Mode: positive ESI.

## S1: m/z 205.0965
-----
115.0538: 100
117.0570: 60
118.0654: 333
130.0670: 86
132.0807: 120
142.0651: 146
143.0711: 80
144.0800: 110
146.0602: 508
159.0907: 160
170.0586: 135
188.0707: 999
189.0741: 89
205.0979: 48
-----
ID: Putatively Tryptophan (C11H12N2O2, [M+H]+): NC(Cc1c[nH]c2ccccc12)C(=O)O. Compound class: Indoles and derivatives. RT 1.0 min.
Peaks:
  115.0538: C9H7+ loss of C2H6N2O2
  118.0654: C8H8N+ from *c1c[nH]c2ccccc12
  132.0807: C9H10N+ from *Cc1c[nH]c2ccccc12
  142.0651: C10H8N+ loss of CH5NO2
  144.0800: C10H10N+ loss of CH3NO2
  146.0602: C9H8NO+ loss of C2H5NO
  159.0907: C10H11N2+ tryptophan immonium
  188.0707: C11H10NO2+ loss of NH3
  205.0979: C11H13N2O2+ (precursor)

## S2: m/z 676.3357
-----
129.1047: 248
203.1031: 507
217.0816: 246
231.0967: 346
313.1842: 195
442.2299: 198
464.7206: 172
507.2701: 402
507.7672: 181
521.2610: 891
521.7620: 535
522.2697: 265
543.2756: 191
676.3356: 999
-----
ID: Unknown. RT 2.9 min.

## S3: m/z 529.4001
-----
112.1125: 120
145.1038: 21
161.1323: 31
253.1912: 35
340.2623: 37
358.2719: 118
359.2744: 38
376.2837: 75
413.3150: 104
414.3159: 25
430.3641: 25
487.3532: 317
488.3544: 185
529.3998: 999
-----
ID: Best structure, with high confidence: Rocuronium, C=CC[N+]1(C2CC3C4CCC5CC(O)C(N6CCOCC6)CC5(C)C4CCC3(C)C2OC(C)=O)CCCC1 (C32H53N2O4, [M]+). Class: Steroids and steroid derivatives. RT 3.7 min.
Chance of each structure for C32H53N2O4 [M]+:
  0.93 Rocuronium, C=CC[N+]1(C2CC3C4CCC5CC(O)C(N6CCOCC6)CC5(C)C4CCC3(C)C2OC(C)=O)CCCC1
  0.07 something else
Peaks:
  112.1125: C7H14N+
  161.1323: C12H17+
  253.1912: C14H25N2O2+
  340.2623: C23H34NO+ loss of C9H19NO3
  358.2719: C23H36NO2+ loss of C9H17NO2
  376.2837: C23H38NO3+ loss of C9H15NO
  413.3150: C26H41N2O2+ loss of C6H12O2
  487.3532: C29H47N2O4+ loss of C3H6
  529.3998: C32H53N2O4+ (precursor)

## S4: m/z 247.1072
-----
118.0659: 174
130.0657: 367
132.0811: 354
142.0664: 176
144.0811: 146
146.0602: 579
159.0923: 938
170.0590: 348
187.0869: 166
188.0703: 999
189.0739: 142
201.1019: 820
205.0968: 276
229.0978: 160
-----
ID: Putatively N-Acetyltryptophan (C13H14N2O3, [M+H]+): CC(=O)NC(Cc1c[nH]c2ccccc12)C(=O)O. RT 3.7 min.
Peaks:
  118.0659: C8H8N+ from *c1c[nH]c2ccccc12
  130.0657: C9H8N+ indolylmethyl (quinolinium)
  132.0811: C9H10N+ from *Cc1c[nH]c2ccccc12
  142.0664: C10H8N+ loss of C3H7NO3
  144.0811: C10H10N+ loss of C3H5NO3
  146.0602: C9H8NO+ loss of C4H7NO2
  159.0923: C10H11N2+ tryptophan immonium
  170.0590: C11H8NO+ loss of C2H7NO2
  187.0869: C11H11N2O+ loss of C2H4O2
  188.0703: C11H10NO2+ from *C(Cc1c[nH]c2ccccc12)C(=O)O
  201.1019: C12H13N2O+ loss of CH2O2
  205.0968: C11H13N2O2+ loss of C2H2O
  229.0978: C13H13N2O2+ loss of H2O

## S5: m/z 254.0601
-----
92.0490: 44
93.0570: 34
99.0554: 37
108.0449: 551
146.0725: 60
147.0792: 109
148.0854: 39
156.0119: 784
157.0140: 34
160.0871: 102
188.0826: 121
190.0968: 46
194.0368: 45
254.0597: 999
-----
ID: C10H12N3O3S+; most likely C10H11N3O3S as [M+H]+. No structure assigned. Class: Benzene and substituted derivatives. RT 3.8 min.
Peaks:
  92.0490: C6H6N+ loss of C4H6N2O3S
  99.0554: C4H7N2O+ loss of C6H5NO2S
  108.0449: C6H6NO+ loss of C4H6N2O2S
  146.0725: C8H8N3+ loss of C2H4O3S
  156.0119: C6H6NO2S+ loss of C4H6N2O
  160.0871: C9H10N3+ loss of CH2O3S
  188.0826: C10H10N3O+ loss of H2O2S
  190.0968: C10H12N3O+ loss of O2S
  194.0368: C8H8N3OS+ loss of C2H4O2
  254.0597: C10H12N3O3S+ (precursor)

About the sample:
Organism or sample type: Homo sapiens
MS platform: maXis
Clinical group: cystic fibrosis
Extract: ethyl acetate:methanol:water 2:2:1
Material: lung tissue
Dataset: Cystic Fibrosis Human lung tissue
